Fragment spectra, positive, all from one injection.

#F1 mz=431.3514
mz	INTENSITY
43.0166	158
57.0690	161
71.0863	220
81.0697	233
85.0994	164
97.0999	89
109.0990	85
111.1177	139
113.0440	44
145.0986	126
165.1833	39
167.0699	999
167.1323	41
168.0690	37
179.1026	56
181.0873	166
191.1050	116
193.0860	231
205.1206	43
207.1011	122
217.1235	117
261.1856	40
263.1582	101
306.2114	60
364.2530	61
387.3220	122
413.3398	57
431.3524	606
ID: Main product ions: 167.0699 C9H11O3+, 81.0697 C6H9+. Ion formula C28H47O3+; adduct and structure open. RT = 422 s

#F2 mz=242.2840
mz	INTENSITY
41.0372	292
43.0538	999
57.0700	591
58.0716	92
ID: Ion formula C16H36N+; adduct and structure open. Likely class: Organonitrogen compounds. RT = 586 s

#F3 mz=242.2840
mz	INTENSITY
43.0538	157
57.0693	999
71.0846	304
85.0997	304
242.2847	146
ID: Ion formula C16H36N+; adduct and structure open. Likely class: Organonitrogen compounds. RT = 589 s

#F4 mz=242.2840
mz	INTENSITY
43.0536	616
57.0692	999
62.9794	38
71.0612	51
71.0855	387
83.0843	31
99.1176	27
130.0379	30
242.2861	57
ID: Ion formula C16H36N+; adduct and structure open. Likely class: Organonitrogen compounds. RT = 587 s

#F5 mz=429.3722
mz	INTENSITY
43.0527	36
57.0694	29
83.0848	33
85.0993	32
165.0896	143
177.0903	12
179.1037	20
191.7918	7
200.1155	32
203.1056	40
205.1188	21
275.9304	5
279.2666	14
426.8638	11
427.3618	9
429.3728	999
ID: Ion formula C29H49O2+; adduct and structure open. RT = 417 s

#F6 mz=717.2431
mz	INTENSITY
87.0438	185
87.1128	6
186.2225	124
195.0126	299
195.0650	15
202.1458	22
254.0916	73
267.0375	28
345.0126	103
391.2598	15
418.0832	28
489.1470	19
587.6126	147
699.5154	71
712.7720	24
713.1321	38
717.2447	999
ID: No confident match or formula. RT = 432 s

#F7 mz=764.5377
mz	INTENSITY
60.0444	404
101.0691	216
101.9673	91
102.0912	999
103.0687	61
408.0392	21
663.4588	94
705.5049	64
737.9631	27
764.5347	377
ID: No confident match or formula. RT = 535 s

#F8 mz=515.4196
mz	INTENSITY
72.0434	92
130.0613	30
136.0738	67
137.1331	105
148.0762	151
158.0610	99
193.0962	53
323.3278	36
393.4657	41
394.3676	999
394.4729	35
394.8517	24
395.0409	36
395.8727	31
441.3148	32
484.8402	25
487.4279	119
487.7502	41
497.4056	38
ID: Likely formula C32H54N2O3 ([M+H]+, ion C32H55N2O3+). RT = 414 s

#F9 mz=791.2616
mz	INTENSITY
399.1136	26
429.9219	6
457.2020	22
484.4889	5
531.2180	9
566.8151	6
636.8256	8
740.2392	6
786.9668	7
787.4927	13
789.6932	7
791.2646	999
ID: Not annotated. RT = 474 s

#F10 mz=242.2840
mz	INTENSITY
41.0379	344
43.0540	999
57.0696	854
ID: Ion formula C16H36N+; adduct and structure open. Likely class: Organonitrogen compounds. RT = 589 s

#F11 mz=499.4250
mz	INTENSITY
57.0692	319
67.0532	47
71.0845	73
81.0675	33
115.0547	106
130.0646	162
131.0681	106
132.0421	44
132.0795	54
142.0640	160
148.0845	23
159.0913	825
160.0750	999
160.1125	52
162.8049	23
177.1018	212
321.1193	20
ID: Main product ions: 177.1018 C10H13N2O+, 160.0750 C10H10NO+, 159.0913 C10H11N2+, 57.0692 C4H9+. Ion formula C32H55N2O2+; adduct and structure open. Likely class: Indoles and derivatives. RT = 427 s

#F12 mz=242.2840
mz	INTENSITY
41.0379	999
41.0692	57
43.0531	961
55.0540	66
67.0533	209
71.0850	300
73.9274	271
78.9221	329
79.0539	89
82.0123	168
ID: Ion formula C16H36N+; adduct and structure open. Likely class: Organonitrogen compounds. RT = 592 s

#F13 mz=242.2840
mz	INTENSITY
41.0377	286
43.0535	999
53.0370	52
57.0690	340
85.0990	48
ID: Peaks explained: 57.0690 C4H9+, 43.0535 C3H7+. Ion formula C16H36N+; adduct and structure open. Likely class: Organonitrogen compounds. RT = 587 s

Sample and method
Source: Thapsia garganica
Preparation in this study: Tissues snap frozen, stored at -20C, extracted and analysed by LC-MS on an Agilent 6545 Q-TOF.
Data set: Thapsia Chemical Defense
Repository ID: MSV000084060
